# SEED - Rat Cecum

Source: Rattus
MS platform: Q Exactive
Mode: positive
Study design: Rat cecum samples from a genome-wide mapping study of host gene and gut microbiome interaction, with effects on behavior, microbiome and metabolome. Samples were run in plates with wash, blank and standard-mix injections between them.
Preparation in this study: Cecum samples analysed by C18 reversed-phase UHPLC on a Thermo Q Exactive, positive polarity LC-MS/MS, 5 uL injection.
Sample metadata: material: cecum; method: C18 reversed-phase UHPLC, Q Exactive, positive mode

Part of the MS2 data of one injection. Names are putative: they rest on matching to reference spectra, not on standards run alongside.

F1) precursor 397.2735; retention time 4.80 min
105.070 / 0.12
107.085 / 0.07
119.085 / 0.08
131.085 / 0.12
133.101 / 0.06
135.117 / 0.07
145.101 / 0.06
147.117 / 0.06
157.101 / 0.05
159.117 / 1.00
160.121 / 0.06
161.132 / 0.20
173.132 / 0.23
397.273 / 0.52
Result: Tentative composition C26H37O3+. (p = 0.58).
Annotated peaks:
  397.273: precursor
  173.132: C13H17+
  161.132: C12H17+
  159.117: C12H15+
  157.101: C12H13+
  147.117: C11H15+
  145.101: C11H13+
  135.117: C10H15+
  133.101: C10H13+
  131.085: C10H11+
  119.085: C9H11+
  107.085: C8H11+
  105.070: C8H9+

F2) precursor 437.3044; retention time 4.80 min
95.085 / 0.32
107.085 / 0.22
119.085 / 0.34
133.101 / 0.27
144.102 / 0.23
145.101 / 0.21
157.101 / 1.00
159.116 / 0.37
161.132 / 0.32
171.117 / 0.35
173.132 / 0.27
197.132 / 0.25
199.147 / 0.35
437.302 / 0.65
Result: Ion formula C29H41O3+; adduct and structure open. (p = 0.97).
Annotated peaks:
  437.302: precursor
  199.147: C15H19+
  197.132: C15H17+
  173.132: C13H17+
  171.117: C13H15+
  161.132: C12H17+
  159.116: C12H15+
  157.101: C12H13+
  145.101: C11H13+
  133.101: C10H13+
  119.085: C9H11+
  107.085: C8H11+
  95.085: C7H11+

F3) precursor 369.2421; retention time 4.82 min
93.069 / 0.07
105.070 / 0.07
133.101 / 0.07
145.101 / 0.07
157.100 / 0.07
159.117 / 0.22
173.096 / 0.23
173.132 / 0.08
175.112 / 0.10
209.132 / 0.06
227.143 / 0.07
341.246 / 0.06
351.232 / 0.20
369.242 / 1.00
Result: Ion formula C24H33O3+; adduct and structure open. Class: Steroids and steroid derivatives. (p = 0.99).
Annotated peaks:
  369.242: precursor
  351.232: C24H31O2+ (H2O lost)
  341.246: C23H33O2+ (CO lost)
  227.143: C16H19O+
  209.132: C16H17+
  175.112: C12H15O+
  173.132: C13H17+
  173.096: C12H13O+
  159.117: C12H15+
  157.100: C12H13+
  145.101: C11H13+
  133.101: C10H13+
  105.070: C8H9+
  93.069: C7H9+

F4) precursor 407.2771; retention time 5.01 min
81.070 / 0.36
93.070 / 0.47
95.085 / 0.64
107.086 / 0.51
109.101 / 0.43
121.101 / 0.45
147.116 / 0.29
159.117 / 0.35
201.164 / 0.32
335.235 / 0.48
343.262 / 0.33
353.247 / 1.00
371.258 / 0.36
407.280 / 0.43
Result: Tentative composition C24H39O5+. (p = 0.85).
Annotated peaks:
  407.280: precursor
  371.258: C24H35O3+ (2 H2O lost)
  353.247: C24H33O2+ (3 H2O lost)
  343.262: C23H35O2+ (CH2O2 + H2O lost)
  335.235: C24H31O+ (H8O4 lost)
  201.164: C15H21+
  159.117: C12H15+
  147.116: C11H15+
  121.101: C9H13+
  109.101: C8H13+
  107.086: C8H11+
  95.085: C7H11+
  93.070: C7H9+
  81.070: C6H9+

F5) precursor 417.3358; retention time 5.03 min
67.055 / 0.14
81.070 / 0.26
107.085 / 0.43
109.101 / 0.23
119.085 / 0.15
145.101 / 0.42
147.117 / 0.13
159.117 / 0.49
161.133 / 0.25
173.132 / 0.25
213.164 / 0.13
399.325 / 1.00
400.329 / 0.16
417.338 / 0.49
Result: Ion formula C27H45O3+; adduct and structure open. Class: Steroids and steroid derivatives. (p = 1.00).
Annotated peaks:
  417.338: precursor
  399.325: C27H43O2+ (H2O lost)
  213.164: C16H21+
  173.132: C13H17+
  161.133: C12H17+
  159.117: C12H15+
  147.117: C11H15+
  145.101: C11H13+
  119.085: C9H11+
  109.101: C8H13+
  107.085: C8H11+
  81.070: C6H9+
  67.055: C5H7+

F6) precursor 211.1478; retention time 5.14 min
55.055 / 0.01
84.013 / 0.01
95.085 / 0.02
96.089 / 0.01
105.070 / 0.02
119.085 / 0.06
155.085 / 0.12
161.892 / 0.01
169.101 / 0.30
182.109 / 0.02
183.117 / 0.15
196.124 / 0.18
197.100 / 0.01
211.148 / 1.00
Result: Ion formula C16H19+; adduct and structure open. (p = 1.00).
Annotated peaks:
  211.148: precursor
  196.124: C15H16+•
  183.117: C14H15+ (C2H4 lost)
  169.101: C13H13+ (C3H6 lost)
  155.085: C12H11+ (C4H8 lost)
  119.085: C9H11+ (C7H8 lost)
  105.070: C8H9+
  95.085: C7H11+
  55.055: C4H7+

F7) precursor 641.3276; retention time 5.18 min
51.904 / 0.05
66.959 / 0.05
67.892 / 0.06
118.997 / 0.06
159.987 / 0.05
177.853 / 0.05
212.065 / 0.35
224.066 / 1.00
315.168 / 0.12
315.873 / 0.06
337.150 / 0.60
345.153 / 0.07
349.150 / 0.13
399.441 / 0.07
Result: No annotation.

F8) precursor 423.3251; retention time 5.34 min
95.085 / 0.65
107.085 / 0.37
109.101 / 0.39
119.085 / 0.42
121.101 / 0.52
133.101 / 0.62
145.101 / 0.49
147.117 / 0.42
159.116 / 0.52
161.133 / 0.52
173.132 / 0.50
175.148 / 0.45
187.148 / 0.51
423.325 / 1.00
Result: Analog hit: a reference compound | CC(=CCCC(C)C1CCC2(C)C3=CCC4C(C)(C)C(=O)CCC4(C)C3CCC12C)C(=O)O | [M+H-H2O]+ | delta -14.0157 | -CH2. Ion formula C29H43O2+. The formula is firmer than the structure.
Annotated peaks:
  423.325: precursor
  187.148: C14H19+
  175.148: C13H19+
  173.132: C13H17+
  161.133: C12H17+
  159.116: C12H15+
  147.117: C11H15+
  145.101: C11H13+
  133.101: C10H13+
  121.101: C9H13+
  119.085: C9H11+
  109.101: C8H13+
  107.085: C8H11+
  95.085: C7H11+

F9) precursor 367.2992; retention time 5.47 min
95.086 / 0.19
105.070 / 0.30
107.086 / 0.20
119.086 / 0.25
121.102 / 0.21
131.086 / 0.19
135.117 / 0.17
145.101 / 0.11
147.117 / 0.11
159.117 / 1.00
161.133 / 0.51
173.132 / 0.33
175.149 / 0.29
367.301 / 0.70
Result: Ion formula C26H39O+; adduct and structure open. (p = 0.94).
Annotated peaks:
  367.301: precursor
  175.149: C13H19+
  173.132: C13H17+
  161.133: C12H17+
  159.117: C12H15+
  147.117: C11H15+
  145.101: C11H13+
  135.117: C10H15+
  131.086: C10H11+
  121.102: C9H13+
  119.086: C9H11+
  107.086: C8H11+
  105.070: C8H9+
  95.086: C7H11+

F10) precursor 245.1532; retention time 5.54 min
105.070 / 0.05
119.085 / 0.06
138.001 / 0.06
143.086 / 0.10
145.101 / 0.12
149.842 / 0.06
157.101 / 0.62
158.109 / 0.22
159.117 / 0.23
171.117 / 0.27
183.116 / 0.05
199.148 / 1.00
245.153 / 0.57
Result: Ion formula C16H21O2+; adduct and structure open. (p = 0.99).
Annotated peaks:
  245.153: precursor
  199.148: C15H19+ (CH2O2 lost)
  183.116: C14H15+ (C2H6O2 lost)
  171.117: C13H15+ (C3H6O2 lost)
  159.117: C12H15+ (C4H6O2 lost)
  158.109: C12H14+•
  157.101: C12H13+ (C4H8O2 lost)
  145.101: C11H13+
  143.086: C11H11+
  119.085: C9H11+
  105.070: C8H9+

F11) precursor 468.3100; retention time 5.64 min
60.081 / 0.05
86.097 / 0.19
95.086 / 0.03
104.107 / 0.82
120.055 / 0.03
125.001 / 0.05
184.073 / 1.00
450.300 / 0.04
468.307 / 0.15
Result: C22H47NO7P, seen as [M]+: LPC 14:0. Branching and the place of the chain on the backbone are not determined.
Annotated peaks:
  468.307: precursor
  184.073: C5H15NO4P+
  125.001: C2H6O4P+
  104.107: C5H14NO+
  86.097: C5H12N+
  60.081: C3H10N+

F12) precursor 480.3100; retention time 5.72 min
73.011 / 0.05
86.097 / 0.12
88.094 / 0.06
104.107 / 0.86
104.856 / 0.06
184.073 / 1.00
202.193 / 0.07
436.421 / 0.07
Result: lysophosphatidylcholine; LPC 15:1; C23H46NO7P; [M+H]+. The chain is known only by its carbons and double bonds.
Annotated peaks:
  184.073: C5H15NO4P+
  104.107: C5H14NO+
  86.097: C5H12N+

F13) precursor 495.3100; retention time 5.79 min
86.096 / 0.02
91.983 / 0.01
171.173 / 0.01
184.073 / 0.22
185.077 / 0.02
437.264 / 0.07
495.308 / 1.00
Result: Unknown.

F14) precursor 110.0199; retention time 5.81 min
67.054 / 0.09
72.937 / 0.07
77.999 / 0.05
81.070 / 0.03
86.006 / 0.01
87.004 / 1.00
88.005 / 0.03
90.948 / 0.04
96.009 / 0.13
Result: Unassigned.

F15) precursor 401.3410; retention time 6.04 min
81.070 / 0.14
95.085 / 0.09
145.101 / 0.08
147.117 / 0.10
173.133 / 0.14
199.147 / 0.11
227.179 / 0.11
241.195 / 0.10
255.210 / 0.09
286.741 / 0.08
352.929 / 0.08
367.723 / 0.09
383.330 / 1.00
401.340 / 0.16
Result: Ion formula C27H45O2+; adduct and structure open. (p = 0.99).
Annotated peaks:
  401.340: precursor
  383.330: C27H43O+ (H2O lost)
  255.210: C19H27+
  241.195: C18H25+
  227.179: C17H23+
  199.147: C15H19+
  173.133: C13H17+
  147.117: C11H15+
  145.101: C11H13+
  95.085: C7H11+
  81.070: C6H9+

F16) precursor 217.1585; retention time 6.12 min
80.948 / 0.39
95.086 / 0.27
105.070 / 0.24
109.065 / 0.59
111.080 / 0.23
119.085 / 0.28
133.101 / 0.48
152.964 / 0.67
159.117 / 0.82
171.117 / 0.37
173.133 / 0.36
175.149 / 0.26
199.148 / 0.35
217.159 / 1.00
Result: Ion formula C15H21O+; adduct and structure open. (p = 0.98).
Annotated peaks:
  217.159: precursor
  199.148: C15H19+ (H2O lost)
  175.149: C13H19+ (C2H2O lost)
  173.133: C13H17+ (C2H4O lost)
  171.117: C13H15+ (C2H6O lost)
  159.117: C12H15+ (C3H6O lost)
  133.101: C10H13+ (C5H8O lost)
  119.085: C9H11+ (C6H10O lost)
  111.080: C7H11O+
  109.065: C7H9O+
  105.070: C8H9+
  95.086: C7H11+

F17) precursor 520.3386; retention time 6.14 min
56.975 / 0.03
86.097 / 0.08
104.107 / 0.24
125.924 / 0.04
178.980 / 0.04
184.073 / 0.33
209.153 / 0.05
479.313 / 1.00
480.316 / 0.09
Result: Ion formula C26H51NO7P+; adduct and structure open. Class: Glycerophospholipids. (p = 0.95).
Annotated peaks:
  479.313: C24H48O7P+ (C2H3N lost)
  209.153: C13H21O2+
  184.073: C5H15NO4P+
  104.107: C5H14NO+
  86.097: C5H12N+

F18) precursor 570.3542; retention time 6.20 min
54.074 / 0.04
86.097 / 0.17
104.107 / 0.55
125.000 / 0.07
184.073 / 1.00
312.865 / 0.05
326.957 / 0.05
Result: lysophosphatidylcholine; LPC 22:5; C30H52NO7P; [M+H]+.
Annotated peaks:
  184.073: C5H15NO4P+
  125.000: C2H6O4P+
  104.107: C5H14NO+
  86.097: C5H12N+

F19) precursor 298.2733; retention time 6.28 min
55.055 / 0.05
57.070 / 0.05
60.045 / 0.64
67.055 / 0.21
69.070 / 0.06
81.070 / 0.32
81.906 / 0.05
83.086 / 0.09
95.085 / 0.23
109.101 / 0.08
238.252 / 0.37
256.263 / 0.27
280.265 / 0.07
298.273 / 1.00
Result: Ion formula C18H36NO2+; adduct and structure open. (p = 1.00).
Annotated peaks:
  298.273: precursor
  256.263: C16H34NO+ (C2H2O lost)
  238.252: C16H32N+ (C2H4O2 lost)
  109.101: C8H13+
  95.085: C7H11+
  83.086: C6H11+
  81.070: C6H9+
  69.070: C5H9+
  67.055: C5H7+
  60.045: C2H6NO+
  57.070: C4H9+
  55.055: C4H7+

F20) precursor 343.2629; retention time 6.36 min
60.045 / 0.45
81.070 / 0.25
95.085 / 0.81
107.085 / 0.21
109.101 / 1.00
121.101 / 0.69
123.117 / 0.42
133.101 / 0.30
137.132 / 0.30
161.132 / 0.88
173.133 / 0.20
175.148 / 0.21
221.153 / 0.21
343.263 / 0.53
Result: Ion formula C23H35O2+; adduct and structure open. (p = 0.98).
Annotated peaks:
  343.263: precursor
  221.153: C14H21O2+
  175.148: C13H19+
  173.133: C13H17+
  161.132: C12H17+
  137.132: C10H17+
  133.101: C10H13+
  123.117: C9H15+
  121.101: C9H13+
  109.101: C8H13+
  107.085: C8H11+
  95.085: C7H11+
  81.070: C6H9+

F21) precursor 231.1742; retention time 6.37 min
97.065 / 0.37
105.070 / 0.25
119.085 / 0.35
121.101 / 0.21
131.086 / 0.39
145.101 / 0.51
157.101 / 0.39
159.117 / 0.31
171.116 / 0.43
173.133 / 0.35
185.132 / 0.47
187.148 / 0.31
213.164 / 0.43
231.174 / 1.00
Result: Ion formula C16H23O+; adduct and structure open. (p = 1.00).
Annotated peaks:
  231.174: precursor
  213.164: C16H21+ (H2O lost)
  187.148: C14H19+ (C2H4O lost)
  185.132: C14H17+ (C2H6O lost)
  173.133: C13H17+ (C3H6O lost)
  171.116: C13H15+ (C3H8O lost)
  159.117: C12H15+ (C4H8O lost)
  157.101: C12H13+ (C4H10O lost)
  145.101: C11H13+ (C5H10O lost)
  131.086: C10H11+
  121.101: C9H13+
  119.085: C9H11+
  105.070: C8H9+
  97.065: C6H9O+

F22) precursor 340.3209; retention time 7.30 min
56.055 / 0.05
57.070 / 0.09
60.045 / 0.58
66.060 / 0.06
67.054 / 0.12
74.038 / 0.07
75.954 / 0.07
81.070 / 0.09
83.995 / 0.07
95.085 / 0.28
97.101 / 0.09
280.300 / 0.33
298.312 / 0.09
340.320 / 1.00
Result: Ion formula C21H42NO2+; adduct and structure open. Class: Carboxylic acids and derivatives. (p = 1.00).
Annotated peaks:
  340.320: precursor
  280.300: C19H38N+ (C2H4O2 lost)
  97.101: C7H13+
  95.085: C7H11+
  81.070: C6H9+
  67.054: C5H7+
  60.045: C2H6NO+
  57.070: C4H9+

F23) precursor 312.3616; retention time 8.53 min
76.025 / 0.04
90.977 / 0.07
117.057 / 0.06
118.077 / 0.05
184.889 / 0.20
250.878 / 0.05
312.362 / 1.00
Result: Unknown.

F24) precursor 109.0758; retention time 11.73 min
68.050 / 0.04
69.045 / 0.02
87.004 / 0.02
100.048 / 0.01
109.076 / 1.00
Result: Ion formula C6H9N2+; adduct and structure open. (p = 1.00).
Annotated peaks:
  109.076: precursor
  69.045: C3H5N2+ (C3H4 lost)
  68.050: C4H6N+ (C2H3N lost)
